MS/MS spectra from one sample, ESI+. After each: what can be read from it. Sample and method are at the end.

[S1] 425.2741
116.064, 13.3% | 185.162, 12.0% <C10H21N2O+> | 213.120, 100.0% <C5H17N4O5+> | 214.124, 9.7%
C21H37N4O5+; most likely C21H36N4O5 as [M+H]+. No structure assigned. Class: Polypeptides. Confidence 0.96. Eluted at 147 s.
Possible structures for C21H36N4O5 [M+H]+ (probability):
CC(C)CC(N)C(=O)NC(C(=O)N1CCCC1C(=O)N1CCCC1C(=O)O)C(C)C 0.23
CCC(C)C(N)C(=O)NC(C(=O)N1CCCC1C(=O)N1CCCC1C(=O)O)C(C)C (in silico) 0.04
none of these 0.73

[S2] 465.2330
101.063, 4.2% | 120.076, 19.2% <C3H10N3O2+> | 136.069, 13.8% | 176.102, 17.6% <C6H14N3O3+> | 199.111, 5.5% <C14H15O+> | 217.116, 100.0% <C9H17N2O4+> | 218.118, 9.4% | 221.075, 5.0% <C7H13N2O6+> | 221.125, 59.5% <C7H17N4O4+> | 222.127, 9.2%
C22H33N4O7+; most likely C22H32N4O7 as [M+H]+. No structure assigned. Class: Polypeptides. Confidence 0.94. Eluted at 152 s.
Possible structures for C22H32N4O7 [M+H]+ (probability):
CC(O)C(NC(=O)C1CCCN1C(=O)C(NC(=O)C(N)Cc1ccccc1)C(C)O)C(=O)O (in silico) 0.17
CC(O)C(N)C(=O)NC(Cc1ccccc1)C(=O)N1CCCC1C(=O)NC(C(=O)O)C(C)O (in silico) 0.03
none of these 0.80

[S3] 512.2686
116.068, 17.1% | 127.080, 15.8% | 155.079, 56.5% | 199.107, 63.1% <C9H15N2O3+> | 227.101, 100.0% <C10H15N2O4+> | 256.126, 21.4% <C6H18N5O6+> | 268.164, 19.9% | 284.121, 46.6% | 369.211, 21.0% <C17H29N4O5+ loss of C6H9NO3> | 397.210, 15.4% <C18H29N4O6+ loss of C5H9NO2>
C23H38N5O8+; most likely C23H37N5O8 as [M+H]+. No structure assigned. Class: Polypeptides. Confidence 0.93. Eluted at 153 s.

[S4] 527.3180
155.077, 89.0% | 157.096, 21.8% <C7H13N2O2+> | 171.146, 23.2% | 175.102, 13.8% | 213.119, 19.4% <C5H17N4O5+> | 226.152, 43.3% <C6H20N5O4+> | 244.126, 12.7% | 254.147, 52.9% | 329.179, 100.0% | 330.185, 23.2%
C24H43N6O7+; most likely C24H42N6O7 as [M+H]+. No structure assigned. Class: Polypeptides. Confidence 0.93. Eluted at 157 s.
Possible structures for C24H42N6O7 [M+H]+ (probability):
CC(C)C(N)C(=O)NC(C(=O)N1CCCC1C(=O)NCC(=O)NC(C(=O)NCC(=O)O)C(C)C)C(C)C (in silico) 0.22
none of these 0.78

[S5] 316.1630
116.067, 3.8% | 127.085, 7.8% <C6H11N2O+ loss of C11H11NO2> | 130.064, 3.8% | 144.077, 100.0% <C5H10N3O2+ loss of C12H12O> | 145.080, 15.1% | 154.063, 7.5% <C11H8N+ loss of C6H14N2O3> | 156.074, 11.7% | 170.058, 5.9% <C11H8NO+ loss of C6H14N2O2> | 171.088, 14.4% | 182.058, 11.5% <C12H8NO+ loss of C5H14N2O2>
C17H22N3O3+; most likely C17H21N3O3 as [M+H]+. No structure assigned. Confidence 0.92. Eluted at 169 s.
Possible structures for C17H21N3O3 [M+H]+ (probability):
CC(C)C(NC(=O)C1Cc2c([nH]c3ccccc23)CN1)C(=O)O (in silico) 0.20
CC(C)C(NC(=O)N1CCc2c([nH]c3ccccc23)C1)C(=O)O 0.04
none of these 0.76

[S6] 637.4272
169.130, 56.2% | 185.163, 56.1% | 197.126, 100.0% | 198.128, 14.9% | 211.142, 19.9% | 213.157, 50.6% | 215.138, 10.7% <C10H19N2O3+> | 310.208, 12.7% | 312.188, 26.3% | 423.296, 10.4%
C32H57N6O7+; most likely C32H56N6O7 as [M+H]+. No structure assigned. Class: Polypeptides. Confidence 0.94. Eluted at 222 s.

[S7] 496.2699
126.017, 65.2% <C5H4NO3+> | 157.096, 19.5% | 208.060, 100.0% <C10H10NO4+> | 209.130, 14.3% | 211.145, 19.4% | 225.163, 11.1% <C17H21+> | 252.183, 18.2% <C11H26NO5+> | 253.195, 10.6% | 335.238, 29.2% | 337.241, 9.9%
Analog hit: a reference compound | CC(CCC(=O)NCCS(=O)(=O)O)C1C(O)CC2C3C(O)CC4CC(O)CCC4(C)C3CCC21C | [M+H-H2O]+ | delta -2.0157 | -H2. Ion formula C26H42NO6S+. The scaffold is a hypothesis. Eluted at 233 s.

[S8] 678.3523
116.065, 9.5% | 126.020, 43.2% <C5H4NO3+> | 208.061, 100.0% | 209.071, 20.2% | 227.184, 13.1% <C14H27S+> | 337.245, 85.2% | 338.249, 34.2% | 462.271, 97.5% <C22H40NO9+> | 463.274, 44.7% | 464.250, 12.8% <C21H38NO10+>
C32H56NO12S+; most likely C32H55NO12S as [M+H]+. No structure assigned. Class: Steroids and steroid derivatives. Confidence 0.91. Eluted at 242 s.
Possible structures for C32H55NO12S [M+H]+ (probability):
CC(CCC(=O)NCCS(=O)(=O)O)C1CCC2C3C(O)CC4CC(OC5OC(CO)C(O)C(O)C5O)CCC4(C)C3CC(O)C12C 0.09
CC(CCC(=O)NCCS(=O)(=O)O)C1C(O)CC2C3C(O)CC4CC(OC5OC(CO)C(O)C(O)C5O)CCC4(C)C3CCC21C (in silico) 0.05
none of these 0.86

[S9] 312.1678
130.063, 19.7% <C9H8N+ loss of C9H14N2O2> | 143.069, 23.9% | 144.076, 77.8% <C5H10N3O2+ loss of C13H12> | 154.061, 49.2% <C6H8N3O2+ loss of C12H14> | 171.088, 34.4% | 182.058, 100.0% <C12H8NO+ loss of C6H14N2O> | 183.061, 15.4% | 183.088, 12.7% | 199.087, 30.7% <C12H11N2O+ loss of C6H11NO> | 312.168, 18.5% <C18H22N3O2+ precursor>
Composition C18H22N3O2+; not identified further. Confidence 1.00. Eluted at 264 s.

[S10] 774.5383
120.960, 23.2% | 164.004, 34.5% | 184.069, 100.0% | 208.056, 12.2% <C8H11NNaO4+> | 307.303, 13.6% <C21H39O+> | 462.283, 9.4% | 463.225, 17.9% <C23H37NaO6P+> | 633.514, 17.9% | 731.499, 25.0% <C41H73NaO7P+ loss of C2H5N> | 732.507, 11.7%
Composition C43H78NNaO7P+; not identified further. Class: Glycerophospholipids. Another ion of the same compound would help confirm this. Confidence 0.90. Eluted at 466 s.

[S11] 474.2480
134.999, 8.3% | 165.973, 7.9% | 167.994, 9.3% <C7H6NS2+> | 194.006, 100.0% | 195.004, 8.6% | 196.007, 10.4% | 212.020, 33.5% <C9H10NOS2+> | 213.019, 9.4% | 307.261, 58.0% <C20H35O2+ loss of C7H5NS2> | 308.269, 13.1%
C27H40NO2S2+; most likely C27H39NO2S2 as [M+H]+. No structure assigned. Class: Benzothiazoles. Confidence 0.95. Eluted at 524 s.
Possible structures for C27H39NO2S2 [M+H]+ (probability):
CCCCCC=CCC=CCCCCCCCC(=O)OCCSc1nc2ccccc2s1 (in silico) 0.22
none of these 0.78

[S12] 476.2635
165.977, 8.8% <C7H4NS2+> | 167.993, 5.9% <C7H6NS2+> | 194.005, 52.7% | 195.007, 4.9% | 196.000, 5.1% | 212.015, 27.6% | 309.276, 100.0% <C20H37O2+ loss of C7H5NS2> | 310.280, 23.0%
C27H42NO2S2+; most likely C27H41NO2S2 as [M+H]+. No structure assigned. Class: Benzothiazoles. Confidence 0.95. Eluted at 541 s.
Possible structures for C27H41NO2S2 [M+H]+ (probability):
CCCCCCCCC=CCCCCCCCC(=O)OCCSc1nc2ccccc2s1 (in silico) 0.22
none of these 0.78

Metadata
Source given for the study: animalia
Mass spectrometer: maXis
Preparation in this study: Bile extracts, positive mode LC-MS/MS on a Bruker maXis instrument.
Method: positive mode LC-MS/MS, maXis
Material: bile
Dataset: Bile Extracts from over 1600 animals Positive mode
Tags: Bile Acids, Animals, Bile Salts
Repository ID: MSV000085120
